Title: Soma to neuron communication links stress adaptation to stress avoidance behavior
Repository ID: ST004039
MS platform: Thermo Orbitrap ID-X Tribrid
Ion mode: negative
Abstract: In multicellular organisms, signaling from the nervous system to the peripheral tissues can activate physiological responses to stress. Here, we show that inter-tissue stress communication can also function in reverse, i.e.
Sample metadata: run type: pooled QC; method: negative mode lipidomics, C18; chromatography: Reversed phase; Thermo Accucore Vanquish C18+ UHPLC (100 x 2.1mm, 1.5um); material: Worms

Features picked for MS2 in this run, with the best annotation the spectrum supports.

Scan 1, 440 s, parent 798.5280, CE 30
big peaks (>30%): [241.2171 [C15H29O2-] 275.2015 [C18H27O2-]]
mid-size peaks (5-30%): [239.2022 [C15H27O2-] 276.2049 277.2179 [C18H29O2-] 466.2928 [C22H45NO7P-] 724.4904 [C40H71NO8P- (loss of C3H6O2)]]
small peaks (<5%): [168.0429 [C4H11NO4P-] 224.0686 [C7H15NO5P-] 231.2128]
Result: Fragments are those of a phosphatidylcholine. Mass fits PC 15:0_18:4, C41H74NO8P, as [M+CH3COO]-. Double-bond positions are not determined.

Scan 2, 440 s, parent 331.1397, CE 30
big peaks (>30%): [59.0138 [C2H3O2-]]
mid-size peaks (5-30%): [58.0107 65.0395 [C5H5-] 73.0296 [C3H5O2-] 87.0087 [C3H3O3-] 99.0451 [C5H7O2-] 162.0906 271.1187 [C13H19O6- (loss of C2H4O2)] 295.0233]
Result: Composition C15H23O8-; not identified further.

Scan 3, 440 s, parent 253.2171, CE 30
big peaks (>30%): [209.1542 [C13H21O2- (loss of C3H8)] 253.2170 [C16H29O2- precursor]]
mid-size peaks (5-30%): [101.0877 118.9405]
Result: Composition C16H29O2-; not identified further. Possibly formed in the source.

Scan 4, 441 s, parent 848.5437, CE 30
big peaks (>30%): [265.2181 [C17H29O2-] 277.2162 289.2179 [C19H29O2-] 301.2173 [C20H29O2-]]
mid-size peaks (5-30%): [168.0434 [C4H11NO4P-] 263.2012 [C17H27O2-] 279.2348 287.2011 [C19H27O2-] 303.2336 [C20H31O2-] 774.5043]
Result: phosphatidylcholine; PC 37:7; C45H76NO8P; [M+CH3COO]-. Sum composition; the individual chains are not resolved.

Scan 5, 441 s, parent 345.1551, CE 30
big peaks (>30%): [59.0138 [C2H3O2-]]
mid-size peaks (5-30%): [57.0344 [C3H5O-] 73.0297 [C3H5O2-] 87.0087 [C3H3O3-] 113.0616 [C6H9O2-] 345.1572 [C16H25O8- precursor]]
Result: Composition C16H25O8-; not identified further.

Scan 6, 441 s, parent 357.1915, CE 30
big peaks (>30%): [59.0139 [C2H3O2-] 87.0088 [C3H3O3-] 143.0719 [C7H11O3-] 357.1884 [C18H29O7- precursor]]
mid-size peaks (5-30%): [68.9860 74.9159 79.9945]
Result: Composition C18H29O7-; not identified further.

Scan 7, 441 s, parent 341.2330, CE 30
big peaks (>30%): [59.0138 [C2H3O2-] 87.0090 [C3H3O3-] 112.9858 341.2336 [C19H33O5- precursor]]
Result: Composition C19H33O5-; not identified further.

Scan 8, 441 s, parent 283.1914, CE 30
big peaks (>30%): [57.0344 [C3H5O-] 83.0500 [C5H7O-] 99.0445 [C5H7O2-] 239.1680 283.1952]
Result: Composition C16H27O4-; not identified further.

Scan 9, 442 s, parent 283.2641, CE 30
big peaks (>30%): [283.2642 [C18H35O2- precursor]]
small peaks (<5%): [57.0346 [C3H5O-] 59.0138 [C2H3O2-] 83.0503 [C5H7O-] 99.0448 [C5H7O2-] 239.2018 [C15H27O2- (loss of C3H8)]]
Result: Ion C18H35O2-, likely [M-H]- of C18H36O2; structure open. Class: Fatty Acyls.

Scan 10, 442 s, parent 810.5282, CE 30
big peaks (>30%): [227.2018 [C14H27O2-] 301.2172 [C20H29O2-]]
mid-size peaks (5-30%): [168.0435 [C4H11NO4P-] 257.2272 [C19H29-] 302.2210 452.2791 [C21H43NO7P-] 736.4926 [C41H71NO8P- (loss of C3H6O2)]]
small peaks (<5%): [224.0695 228.2056 737.4922]
Result: PC 14:0_20:5, C42H74NO8P, [M+CH3COO]-; phosphatidylcholine by its class-specific fragments. Double-bond positions are not determined.

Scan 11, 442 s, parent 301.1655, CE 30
big peaks (>30%): [57.0344 [C3H5O-] 59.0137 [C2H3O2-] 301.1654 [C15H25O6- precursor]]
mid-size peaks (5-30%): [57.0098 87.0086 [C3H3O3-] 91.9179 233.2251]
Result: Composition C15H25O6-; not identified further.

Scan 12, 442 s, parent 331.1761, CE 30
big peaks (>30%): [59.0137 [C2H3O2-]]
mid-size peaks (5-30%): [58.9830 87.0088 [C3H3O3-] 237.9348 271.1192 [C13H19O6- (loss of C3H8O)] 331.1797 [C16H27O7- precursor]]
Result: Composition C16H27O7-; not identified further.

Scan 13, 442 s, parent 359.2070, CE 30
big peaks (>30%): [59.0138 [C2H3O2-]]
mid-size peaks (5-30%): [87.0089 [C3H3O3-] 87.0450 [C4H7O2-] 99.0451 [C5H7O2-] 113.0615 [C6H9O2-] 317.1366]
Result: Composition C18H31O7-; not identified further.

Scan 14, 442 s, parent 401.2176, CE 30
big peaks (>30%): [59.0137 [C2H3O2-]]
mid-size peaks (5-30%): [54.0589 99.0453 [C5H7O2-] 118.9650 186.0917 367.7366]
Result: Composition C20H33O8-; not identified further.

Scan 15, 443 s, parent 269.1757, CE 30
big peaks (>30%): [72.9931 [C2HO3-] 87.0093 [C3H3O3-] 169.8442 197.9101 269.1771 [C15H25O4- precursor]]
Result: Composition C15H25O4-; not identified further.

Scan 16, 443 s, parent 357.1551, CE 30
big peaks (>30%): [59.0138 [C2H3O2-] 87.0088 [C3H3O3-] 97.0053 101.8544 143.0714 [C7H11O3-]]
mid-size peaks (5-30%): [71.0840]
Result: Composition C17H25O8-; not identified further.

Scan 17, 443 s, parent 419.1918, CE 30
big peaks (>30%): [59.0139 [C2H3O2-] 87.0085 [C3H3O3-] 97.0659 [C6H9O-]]
mid-size peaks (5-30%): [179.2099 304.9750]
Result: Composition C19H31O10-; not identified further.

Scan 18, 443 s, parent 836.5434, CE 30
big peaks (>30%): [275.2015 [C18H27O2-] 277.2171 [C18H29O2-] 279.2328 [C18H31O2-] 762.5078 [C43H73NO8P- (loss of C3H6O2)]]
mid-size peaks (5-30%): [168.0424 [C4H11NO4P-] 251.2021 [C16H27O2-] 276.2049 303.2335 [C20H31O2-] 504.3107 [C25H47NO7P-]]
small peaks (<5%): [231.2128 [C17H27-]]
Result: PC 36:6, C44H76NO8P, [M+CH3COO]-; phosphatidylcholine by its class-specific fragments.

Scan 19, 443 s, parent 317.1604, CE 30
big peaks (>30%): [59.0140 [C2H3O2-] 99.0454 [C5H7O2-]]
mid-size peaks (5-30%): [57.0348 [C3H5O-] 87.0091 [C3H3O3-] 95.0498 [C6H7O-] 113.0608 [C6H9O2-] 257.1051 317.1606 [C15H25O7- precursor]]
Result: Composition C15H25O7-; not identified further.

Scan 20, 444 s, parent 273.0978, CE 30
big peaks (>30%): [59.0139 [C2H3O2-] 87.0089 [C3H3O3-] 213.0770 [C10H13O5- (loss of C2H4O2)] 273.0985 [C12H17O7- precursor]]
mid-size peaks (5-30%): [84.0196 95.9995 125.0610 [C7H9O2-] 169.0882 196.0621]
Result: Composition C12H17O7-; not identified further.

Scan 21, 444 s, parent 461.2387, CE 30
big peaks (>30%): [59.0138 [C2H3O2-] 97.0659 [C6H9O-]]
mid-size peaks (5-30%): [95.0504 [C6H7O-] 168.8870 259.2892 330.7891]
Result: Composition C22H37O10-; not identified further.

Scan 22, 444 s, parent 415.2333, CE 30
big peaks (>30%): [59.0138 [C2H3O2-]]
mid-size peaks (5-30%): [87.0082 [C3H3O3-] 143.0714 [C7H11O3-] 166.9076]
Result: Composition C21H35O8-; not identified further.

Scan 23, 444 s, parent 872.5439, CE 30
big peaks (>30%): [257.2256 301.2175 [C20H29O2-] 303.2327 [C20H31O2-]]
mid-size peaks (5-30%): [132.1033 [C6H14NO2-]]
Result: Lipid PC 40:9 (C48H78NO8P, [M+HCOO]-); chains and positions are not fixed.

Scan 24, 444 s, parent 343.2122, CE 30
big peaks (>30%): [59.0140 [C2H3O2-]]
mid-size peaks (5-30%): [63.9697 72.0234 87.0089 [C3H3O3-]]
Result: Composition C18H31O6-; not identified further.

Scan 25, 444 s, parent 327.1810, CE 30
big peaks (>30%): [59.0139 [C2H3O2-] 97.0656 [C6H9O-] 113.0608 [C6H9O2-] 309.2462]
Result: Composition C17H27O6-; not identified further.

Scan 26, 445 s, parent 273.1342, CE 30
big peaks (>30%): [59.0139 [C2H3O2-] 87.0089 [C3H3O3-] 213.0769 [C10H13O5- (loss of C3H8O)] 273.1352 [C13H21O6- precursor]]
mid-size peaks (5-30%): [218.2402 247.1593]
Result: Composition C13H21O6-; not identified further.

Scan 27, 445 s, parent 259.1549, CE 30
big peaks (>30%): [59.0138 [C2H3O2-] 87.0085 [C3H3O3-]]
mid-size peaks (5-30%): [57.0346 [C3H5O-] 76.9371 97.0664 [C6H9O-] 99.0455 [C5H7O2-] 137.1586 259.1535 [C13H23O5- precursor]]
Result: Composition C13H23O5-; not identified further.

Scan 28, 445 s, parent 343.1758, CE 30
big peaks (>30%): [59.0137 [C2H3O2-]]
mid-size peaks (5-30%): [120.1282 150.1333]
Result: Composition C17H27O7-; not identified further.

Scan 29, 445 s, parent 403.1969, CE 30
big peaks (>30%): [59.0137 [C2H3O2-] 113.0605 [C6H9O2-]]
mid-size peaks (5-30%): [97.0653 [C6H9O-] 211.1342 [C12H19O3-]]
Result: Composition C19H31O9-; not identified further.

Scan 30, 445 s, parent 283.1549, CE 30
big peaks (>30%): [59.0137 [C2H3O2-] 70.0574 81.0341 [C5H5O-] 99.0449 [C5H7O2-]]
Result: Composition C15H23O5-; not identified further.

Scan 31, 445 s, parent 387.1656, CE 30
big peaks (>30%): [59.0138 [C2H3O2-] 87.0086 [C3H3O3-]]
mid-size peaks (5-30%): [93.9469 313.9692]
Result: Composition C18H27O9-; not identified further.

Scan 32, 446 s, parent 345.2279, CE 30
big peaks (>30%): [59.0138 [C2H3O2-]]
mid-size peaks (5-30%): [65.0345 87.0089 [C3H3O3-] 113.0605 [C6H9O2-] 339.2791]
Result: Composition C18H33O6-; not identified further.

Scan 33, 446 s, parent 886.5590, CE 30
big peaks (>30%): [301.2173 [C20H29O2-] 303.2330 [C20H31O2-]]
mid-size peaks (5-30%): [168.0430 [C4H11NO4P-] 224.0693 [C7H15NO5P-] 257.2274 [C19H29-] 302.2208 304.2362 528.3098 [C27H47NO7P-] 812.5240 [C47H75NO8P- (loss of C3H6O2)]]
small peaks (<5%): [813.5274]
Result: [M+CH3COO]- of PC 20:4_20:5, C48H78NO8P (rule-based lipid annotation). Chain lengths come from the fragments; sn-positions and double-bond positions are open.

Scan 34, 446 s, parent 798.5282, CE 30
big peaks (>30%): [241.2172 [C15H29O2-] 275.2015 [C18H27O2-]]
mid-size peaks (5-30%): [168.0441 224.0704 239.2022 [C15H27O2-] 276.2063 277.2172 [C18H29O2-] 466.2973 724.4957]
small peaks (<5%): [231.2131]
Result: PC 15:0_18:4, C41H74NO8P, [M+CH3COO]-; phosphatidylcholine by its class-specific fragments. Chain lengths come from the fragments; sn-positions and double-bond positions are open.

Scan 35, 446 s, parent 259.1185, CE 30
big peaks (>30%): [59.0139 [C2H3O2-] 87.0085 [C3H3O3-] 259.1192 [C12H19O6- precursor]]
mid-size peaks (5-30%): [73.0298 [C3H5O2-] 99.0451 [C5H7O2-] 171.9665 175.9075 201.0791]
Result: Composition C12H19O6-; not identified further.

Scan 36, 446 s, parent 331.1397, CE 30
big peaks (>30%): [59.0138 [C2H3O2-]]
mid-size peaks (5-30%): [76.0160 87.0089 [C3H3O3-] 100.1062 242.7559 271.1196 [C13H19O6- (loss of C2H4O2)] 280.0538]
Result: Composition C15H23O8-; not identified further.

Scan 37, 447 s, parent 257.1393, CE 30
big peaks (>30%): [87.0089 [C3H3O3-] 257.1401 [C13H21O5- precursor]]
mid-size peaks (5-30%): [57.0345 [C3H5O-] 59.0137 [C2H3O2-] 108.8514 153.0926 [C9H13O2-]]
Result: Composition C13H21O5-; not identified further.

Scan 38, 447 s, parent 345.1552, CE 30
big peaks (>30%): [59.0138 [C2H3O2-] 87.0089 [C3H3O3-] 345.1546 [C16H25O8- precursor]]
mid-size peaks (5-30%): [97.0662 [C6H9O-] 99.0442 [C5H7O2-] 113.0606 [C6H9O2-] 222.2632]
Result: Composition C16H25O8-; not identified further.
